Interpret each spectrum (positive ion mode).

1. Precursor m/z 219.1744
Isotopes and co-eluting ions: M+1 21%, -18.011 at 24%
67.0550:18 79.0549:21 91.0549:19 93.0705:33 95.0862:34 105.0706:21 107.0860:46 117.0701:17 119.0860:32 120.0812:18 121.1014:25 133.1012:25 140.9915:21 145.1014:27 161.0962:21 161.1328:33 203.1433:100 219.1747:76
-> The ion is best explained as C15H23O+. Eluted at 760 s. Energy setting: 55.
Peak formulas, by exact mass: 67.0550 = C5H7+ (loss of C10H16O); 79.0549 = C6H7+ (loss of C9H16O); 91.0549 = C7H7+ (loss of C8H16O); 93.0705 = C7H9+ (loss of C8H14O); 95.0862 = C7H11+ (loss of C8H12O); 105.0706 = C8H9+ (loss of C7H14O); 107.0860 = C8H11+ (loss of C7H12O); 117.0701 = C9H9+ (loss of C6H14O); 119.0860 = C9H11+ (loss of C6H12O); 121.1014 = C9H13+ (loss of C6H10O); 133.1012 = C10H13+ (loss of C5H10O); 145.1014 = C11H13+ (loss of C4H10O); 161.0962 = C11H13O+ (loss of C4H10); 161.1328 = C12H17+ (loss of C3H6O); 203.1433 = C14H19O+ (loss of CH4); 219.1747 = C15H23O+ precursor

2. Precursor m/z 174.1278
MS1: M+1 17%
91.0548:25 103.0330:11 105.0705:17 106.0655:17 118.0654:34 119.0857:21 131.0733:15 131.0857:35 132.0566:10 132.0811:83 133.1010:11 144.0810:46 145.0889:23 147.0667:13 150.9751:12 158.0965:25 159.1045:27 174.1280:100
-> C12H16N+; most likely C12H15N as [M+H]+. No structure assigned. Likely class: Quinolines and derivatives. Confidence 0.91. Eluted at 765 s. Energy setting: 55.
Structure candidates for C12H15N [M+H]+, most likely first: 0.41 2,2,4-Trimethyl-1,2-dihydroquinoline, CC1=CC(C)(C)Nc2ccccc21; 0.59 not listed
Peak formulas, by exact mass: 91.0548 = C7H7+ (loss of C5H9N); 105.0705 = C8H9+ (loss of C4H7N); 106.0655 = C7H8N+ (loss of C5H8); 118.0654 = C8H8N+ (loss of C4H8); 119.0857 = C9H11+ (loss of C3H5N); 131.0733 = C9H9N+•; 131.0857 = C10H11+ (loss of C2H5N); 132.0811 = C9H10N+ (loss of C3H6); 133.1010 = C10H13+ (loss of C2H3N); 144.0810 = C10H10N+ (loss of C2H6); 145.0889 = C10H11N+•; 158.0965 = C11H12N+ (loss of CH4); 159.1045 = C11H13N+•; 174.1280 = C12H16N+ precursor

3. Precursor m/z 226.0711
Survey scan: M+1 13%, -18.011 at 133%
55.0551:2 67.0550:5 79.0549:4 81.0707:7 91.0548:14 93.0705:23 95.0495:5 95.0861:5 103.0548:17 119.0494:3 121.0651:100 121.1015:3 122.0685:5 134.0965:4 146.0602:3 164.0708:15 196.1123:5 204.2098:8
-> C10H12NO5+; most likely C10H11NO5 as [M+H]+. No structure assigned. Confidence 0.74. Eluted at 773 s. Energy setting: 55.
Structure candidates for C10H11NO5 [M+H]+, most likely first: 0.13 carboxy-[2-(4-hydroxyphenyl)ethyl]carbamic acid, O=C(O)N(CCc1ccc(O)cc1)C(=O)O; 0.87 not listed
Peak formulas, by exact mass: 67.0550 = C5H7+ (loss of C5H5NO5); 81.0707 = C6H9+ (loss of C4H3NO5); 91.0548 = C7H7+ (loss of C3H5NO5); 93.0705 = C7H9+ (loss of C3H3NO5); 95.0495 = C6H7O+ (loss of C4H5NO4); 95.0861 = C7H11+ (loss of C3HNO5); 103.0548 = C8H7+ (loss of C2H5NO5); 121.0651 = C8H9O+ (loss of C2H3NO4); 164.0708 = C9H10NO2+ (loss of CH2O3)

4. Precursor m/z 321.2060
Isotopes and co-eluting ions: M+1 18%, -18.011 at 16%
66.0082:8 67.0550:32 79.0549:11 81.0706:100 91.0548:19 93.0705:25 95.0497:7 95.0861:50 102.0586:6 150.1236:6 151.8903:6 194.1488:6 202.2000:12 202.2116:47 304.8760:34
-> Ion formula C19H29O4+; adduct and structure open. Confidence 0.99. Eluted at 774 s. Energy setting: 55.
Peak formulas, by exact mass: 67.0550 = C5H7+; 79.0549 = C6H7+; 81.0706 = C6H9+; 91.0548 = C7H7+; 93.0705 = C7H9+; 95.0497 = C6H7O+; 95.0861 = C7H11+

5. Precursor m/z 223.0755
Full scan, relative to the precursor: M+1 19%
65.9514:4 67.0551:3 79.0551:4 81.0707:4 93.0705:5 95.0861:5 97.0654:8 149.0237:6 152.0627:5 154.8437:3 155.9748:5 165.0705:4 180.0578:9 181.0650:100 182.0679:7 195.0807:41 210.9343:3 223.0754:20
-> Ion formula C15H11O2+; adduct and structure open. Confidence 1.00. Eluted at 778 s. Energy setting: 55.
Peak formulas, by exact mass: 181.0650 = C13H9O+ (loss of C2H2O); 195.0807 = C14H11O+ (loss of CO); 223.0754 = C15H11O2+ precursor

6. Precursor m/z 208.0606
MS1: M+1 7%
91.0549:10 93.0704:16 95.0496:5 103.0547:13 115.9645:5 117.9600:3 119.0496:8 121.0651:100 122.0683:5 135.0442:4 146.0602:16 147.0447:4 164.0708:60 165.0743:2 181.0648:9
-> Ion formula C10H10NO4+; adduct and structure open. Confidence 0.95. Eluted at 779 s. Energy setting: 55.
Peak formulas, by exact mass: 91.0549 = C7H7+ (loss of C3H3NO4); 93.0704 = C7H9+ (loss of C3HNO4); 95.0496 = C6H7O+ (loss of C4H3NO3); 103.0547 = C8H7+ (loss of C2H3NO4); 119.0496 = C8H7O+ (loss of C2H3NO3); 121.0651 = C8H9O+ (loss of C2HNO3); 146.0602 = C9H8NO+ (loss of CH2O3); 164.0708 = C9H10NO2+ (loss of CO2)

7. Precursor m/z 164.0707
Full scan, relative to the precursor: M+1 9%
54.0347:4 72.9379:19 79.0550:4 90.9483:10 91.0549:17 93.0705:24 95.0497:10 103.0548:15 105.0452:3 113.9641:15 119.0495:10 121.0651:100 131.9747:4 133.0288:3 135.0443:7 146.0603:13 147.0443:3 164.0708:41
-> Ion formula C9H10NO2+; adduct and structure open. Confidence 1.00. May be an in-source fragment of scan 6. Eluted at 779 s. Energy setting: 55.
Peak formulas, by exact mass: 54.0347 = C3H4N+ (loss of C6H6O2); 79.0550 = C6H7+ (loss of C3H3NO2); 91.0549 = C7H7+ (loss of C2H3NO2); 93.0705 = C7H9+ (loss of C2HNO2); 95.0497 = C6H7O+ (loss of C3H3NO); 103.0548 = C8H7+ (loss of CH3NO2); 119.0495 = C8H7O+ (loss of CH3NO); 121.0651 = C8H9O+ (loss of HNCO); 135.0443 = C8H7O2+ (loss of CH3N); 146.0603 = C9H8NO+ (loss of H2O); 164.0708 = C9H10NO2+ precursor

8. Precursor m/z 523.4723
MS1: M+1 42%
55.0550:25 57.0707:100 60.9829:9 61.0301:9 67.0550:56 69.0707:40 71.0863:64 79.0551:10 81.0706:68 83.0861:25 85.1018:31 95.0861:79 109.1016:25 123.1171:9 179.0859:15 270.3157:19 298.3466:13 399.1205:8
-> C33H63O4+; most likely C33H64O5 as [M+H-H2O]+. No structure assigned. Likely class: Glycerolipids. Confidence 0.91. Eluted at 782 s. Energy setting: 55.
Peak formulas, by exact mass: 55.0550 = C4H7+; 57.0707 = C4H9+; 67.0550 = C5H7+; 69.0707 = C5H9+; 71.0863 = C5H11+; 79.0551 = C6H7+; 81.0706 = C6H9+; 83.0861 = C6H11+; 85.1018 = C6H13+; 95.0861 = C7H11+; 109.1016 = C8H13+; 123.1171 = C9H15+

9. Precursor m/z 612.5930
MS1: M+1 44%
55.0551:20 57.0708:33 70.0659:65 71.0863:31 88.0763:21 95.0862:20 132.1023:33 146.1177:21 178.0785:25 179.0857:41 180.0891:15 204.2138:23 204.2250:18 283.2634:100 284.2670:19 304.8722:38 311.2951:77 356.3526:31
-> Ion formula C38H78NO4+; adduct and structure open. Confidence 0.91. Eluted at 785 s. Energy setting: 55.
Peak formulas, by exact mass: 55.0551 = C4H7+; 57.0708 = C4H9+; 71.0863 = C5H11+; 95.0862 = C7H11+; 283.2634 = C18H35O2+; 311.2951 = C20H39O2+; 356.3526 = C22H46NO2+

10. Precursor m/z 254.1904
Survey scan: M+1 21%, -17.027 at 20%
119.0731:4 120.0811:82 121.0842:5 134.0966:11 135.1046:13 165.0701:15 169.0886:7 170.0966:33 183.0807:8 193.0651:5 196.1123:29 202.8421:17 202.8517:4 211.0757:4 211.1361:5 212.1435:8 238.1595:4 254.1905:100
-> Ion formula C18H24N+; adduct and structure open. Confidence 1.00. Eluted at 785 s. Energy setting: 55.
Peak formulas, by exact mass: 120.0811 = C8H10N+ (loss of C10H14); 134.0966 = C9H12N+ (loss of C9H12); 135.1046 = C9H13N+•; 170.0966 = C12H12N+ (loss of C6H12); 196.1123 = C14H14N+ (loss of C4H10); 212.1435 = C15H18N+ (loss of C3H6); 238.1595 = C17H20N+ (loss of CH4); 254.1905 = C18H24N+ precursor

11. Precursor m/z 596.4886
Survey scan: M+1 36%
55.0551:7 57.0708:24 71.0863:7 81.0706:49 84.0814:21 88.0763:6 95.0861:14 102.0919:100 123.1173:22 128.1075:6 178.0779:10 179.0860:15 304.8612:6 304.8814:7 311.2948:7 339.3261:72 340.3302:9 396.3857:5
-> Ion formula probably C35H66NO6+. Confidence 0.63. Eluted at 787 s. Energy setting: 55.
Peak formulas, by exact mass: 55.0551 = C4H7+; 57.0708 = C4H9+; 71.0863 = C5H11+; 81.0706 = C6H9+; 84.0814 = C5H10N+; 88.0763 = C4H10NO+; 95.0861 = C7H11+; 102.0919 = C5H12NO+; 123.1173 = C9H15+; 128.1075 = C7H14NO+; 178.0779 = C14H10+•; 179.0860 = C14H11+; 311.2948 = C20H39O2+; 339.3261 = C22H43O2+; 396.3857 = C25H50NO2+

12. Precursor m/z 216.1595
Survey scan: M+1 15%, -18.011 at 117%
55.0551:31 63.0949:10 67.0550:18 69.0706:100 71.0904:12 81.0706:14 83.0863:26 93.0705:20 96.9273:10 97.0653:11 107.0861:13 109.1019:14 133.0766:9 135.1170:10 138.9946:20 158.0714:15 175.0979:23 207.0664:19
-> Ion formula C11H22NO3+; adduct and structure open. Confidence 1.00. Eluted at 788 s. Energy setting: 55.
Peak formulas, by exact mass: 55.0551 = C4H7+ (loss of C7H15NO3); 67.0550 = C5H7+ (loss of C6H15NO3); 69.0706 = C5H9+ (loss of C6H13NO3); 81.0706 = C6H9+ (loss of C5H13NO3); 83.0863 = C6H11+ (loss of C5H11NO3); 93.0705 = C7H9+ (loss of C4H13NO3); 97.0653 = C6H9O+ (loss of C5H13NO2); 107.0861 = C8H11+ (loss of C3H11NO3); 109.1019 = C8H13+ (loss of C3H9NO3); 135.1170 = C10H15+ (loss of CH7NO3)

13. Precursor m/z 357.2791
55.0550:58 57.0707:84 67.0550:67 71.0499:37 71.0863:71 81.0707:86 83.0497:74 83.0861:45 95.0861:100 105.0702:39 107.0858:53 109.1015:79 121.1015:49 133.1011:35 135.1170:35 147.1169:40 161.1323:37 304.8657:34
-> Ion formula C24H37O2+; adduct and structure open. Confidence 0.90. Eluted at 788 s. Energy setting: 55.
Peak formulas, by exact mass: 55.0550 = C4H7+; 57.0707 = C4H9+; 67.0550 = C5H7+; 71.0499 = C4H7O+; 71.0863 = C5H11+; 81.0707 = C6H9+; 83.0497 = C5H7O+; 83.0861 = C6H11+; 95.0861 = C7H11+; 105.0702 = C8H9+; 107.0858 = C8H11+; 109.1015 = C8H13+; 121.1015 = C9H13+; 133.1011 = C10H13+; 135.1170 = C10H15+; 147.1169 = C11H15+; 161.1323 = C12H17+ (loss of C12H20O2)

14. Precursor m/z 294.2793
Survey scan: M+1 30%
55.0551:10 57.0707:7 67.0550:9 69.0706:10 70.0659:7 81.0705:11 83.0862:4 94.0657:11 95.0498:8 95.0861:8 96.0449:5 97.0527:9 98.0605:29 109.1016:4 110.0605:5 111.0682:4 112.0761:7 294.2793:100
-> C19H36NO+; most likely C19H35NO as [M+H]+. No structure assigned. Confidence 0.85. Eluted at 788 s. Energy setting: 55.
Peak formulas, by exact mass: 55.0551 = C4H7+; 57.0707 = C4H9+; 67.0550 = C5H7+; 69.0706 = C5H9+; 70.0659 = C4H8N+; 81.0705 = C6H9+; 83.0862 = C6H11+; 94.0657 = C6H8N+; 95.0498 = C6H7O+ (loss of C13H29N); 95.0861 = C7H11+ (loss of C12H25NO); 96.0449 = C5H6NO+ (loss of C14H30); 98.0605 = C5H8NO+ (loss of C14H28); 109.1016 = C8H13+ (loss of C11H23NO); 110.0605 = C6H8NO+ (loss of C13H28); 112.0761 = C6H10NO+ (loss of C13H26); 294.2793 = C19H36NO+ precursor

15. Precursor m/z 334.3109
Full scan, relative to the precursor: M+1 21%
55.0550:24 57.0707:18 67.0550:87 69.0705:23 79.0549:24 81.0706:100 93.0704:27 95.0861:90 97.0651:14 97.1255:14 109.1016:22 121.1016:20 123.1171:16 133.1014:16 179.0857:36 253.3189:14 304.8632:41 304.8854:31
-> Ion formula C22H40NO+; adduct and structure open. Confidence 0.97. Eluted at 790 s. Energy setting: 55.
Peak formulas, by exact mass: 55.0550 = C4H7+; 57.0707 = C4H9+; 67.0550 = C5H7+; 69.0705 = C5H9+; 79.0549 = C6H7+; 81.0706 = C6H9+; 93.0704 = C7H9+; 95.0861 = C7H11+; 97.0651 = C6H9O+; 109.1016 = C8H13+; 121.1016 = C9H13+; 123.1171 = C9H15+; 133.1014 = C10H13+

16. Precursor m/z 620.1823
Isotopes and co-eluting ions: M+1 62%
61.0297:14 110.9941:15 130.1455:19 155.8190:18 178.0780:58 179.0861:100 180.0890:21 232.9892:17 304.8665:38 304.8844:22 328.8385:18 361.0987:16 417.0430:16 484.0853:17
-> Unknown. Eluted at 790 s. Energy setting: 55.

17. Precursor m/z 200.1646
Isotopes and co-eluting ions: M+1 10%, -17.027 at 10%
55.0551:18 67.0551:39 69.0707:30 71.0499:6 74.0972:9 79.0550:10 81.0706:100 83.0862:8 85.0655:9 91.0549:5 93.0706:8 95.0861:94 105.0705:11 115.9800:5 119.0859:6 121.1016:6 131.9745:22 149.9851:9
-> Ion formula C11H22NO2+; adduct and structure open. Confidence 0.99. Eluted at 793 s. Energy setting: 55.
Peak formulas, by exact mass: 55.0551 = C4H7+ (loss of C7H15NO2); 67.0551 = C5H7+ (loss of C6H15NO2); 69.0707 = C5H9+ (loss of C6H13NO2); 71.0499 = C4H7O+ (loss of C7H15NO); 74.0972 = C4H12N+ (loss of C7H10O2); 79.0550 = C6H7+ (loss of C5H15NO2); 81.0706 = C6H9+ (loss of C5H13NO2); 83.0862 = C6H11+ (loss of C5H11NO2); 85.0655 = C5H9O+ (loss of C6H13NO); 91.0549 = C7H7+ (loss of C4H15NO2); 93.0706 = C7H9+ (loss of C4H13NO2); 95.0861 = C7H11+ (loss of C4H11NO2); 105.0705 = C8H9+ (loss of C3H13NO2); 119.0859 = C9H11+ (loss of C2H11NO2); 121.1016 = C9H13+ (loss of C2H9NO2)

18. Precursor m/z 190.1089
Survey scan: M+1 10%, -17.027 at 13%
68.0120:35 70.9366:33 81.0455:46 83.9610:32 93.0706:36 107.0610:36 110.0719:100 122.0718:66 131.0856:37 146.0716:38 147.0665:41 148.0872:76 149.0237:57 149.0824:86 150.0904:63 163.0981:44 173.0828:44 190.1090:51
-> Ion formula C9H12N5+; adduct and structure open. Confidence 0.96. Eluted at 796 s. Energy setting: 55.
Peak formulas, by exact mass: 81.0455 = C4H5N2+ (loss of C5H7N3); 107.0610 = C6H7N2+ (loss of C3H5N3); 110.0719 = C5H8N3+ (loss of C4H4N2); 122.0718 = C6H8N3+ (loss of C3H4N2); 146.0716 = C8H8N3+ (loss of CH4N2); 147.0665 = C7H7N4+ (loss of C2H5N); 148.0872 = C8H10N3+ (loss of CH2N2); 149.0824 = C7H9N4+ (loss of C2H3N); 150.0904 = C7H10N4+•; 163.0981 = C8H11N4+ (loss of HCN); 173.0828 = C9H9N4+ (loss of NH3); 190.1090 = C9H12N5+ precursor

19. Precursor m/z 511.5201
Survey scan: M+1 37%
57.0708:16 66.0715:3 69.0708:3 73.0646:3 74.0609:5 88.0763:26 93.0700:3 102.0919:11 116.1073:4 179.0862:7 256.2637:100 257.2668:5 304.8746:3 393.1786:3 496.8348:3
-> Ion formula C32H67N2O2+; adduct and structure open. Likely class: Fatty Acyls. Confidence 1.00. Eluted at 797 s. Energy setting: 55.
Peak formulas, by exact mass: 57.0708 = C4H9+; 74.0609 = C3H8NO+; 88.0763 = C4H10NO+; 102.0919 = C5H12NO+; 116.1073 = C6H14NO+; 256.2637 = C16H34NO+

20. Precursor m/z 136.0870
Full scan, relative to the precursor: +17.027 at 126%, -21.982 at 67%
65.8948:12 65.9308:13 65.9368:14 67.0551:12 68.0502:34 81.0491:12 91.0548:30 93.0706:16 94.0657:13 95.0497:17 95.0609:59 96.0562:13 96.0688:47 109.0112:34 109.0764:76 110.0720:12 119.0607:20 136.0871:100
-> Ion formula C7H10N3+; adduct and structure open. Confidence 0.99. Eluted at 798 s. Energy setting: 55.
Peak formulas, by exact mass: 67.0551 = C5H7+ (loss of C2H3N3); 68.0502 = C4H6N+ (loss of C3H4N2); 94.0657 = C6H8N+ (loss of CH2N2); 95.0609 = C5H7N2+ (loss of C2H3N); 96.0562 = C4H6N3+ (loss of C3H4); 109.0764 = C6H9N2+ (loss of HCN); 110.0720 = C5H8N3+ (loss of C2H2); 119.0607 = C7H7N2+ (loss of NH3); 136.0871 = C7H10N3+ precursor

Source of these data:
Source: Bacteroides thetaiotaomicron
Mass spectrometer: Thermo Q-Exactive HF
Method: Fmoc-derivatization-LC-HRMS
Treatment: 13C-labelled inulin tracer
Material: microbial cells
Time: 24 h
Strain: ATCC 29148
Sample metadata: sample source: Bacteroides thetaiotaomicron cells
Title: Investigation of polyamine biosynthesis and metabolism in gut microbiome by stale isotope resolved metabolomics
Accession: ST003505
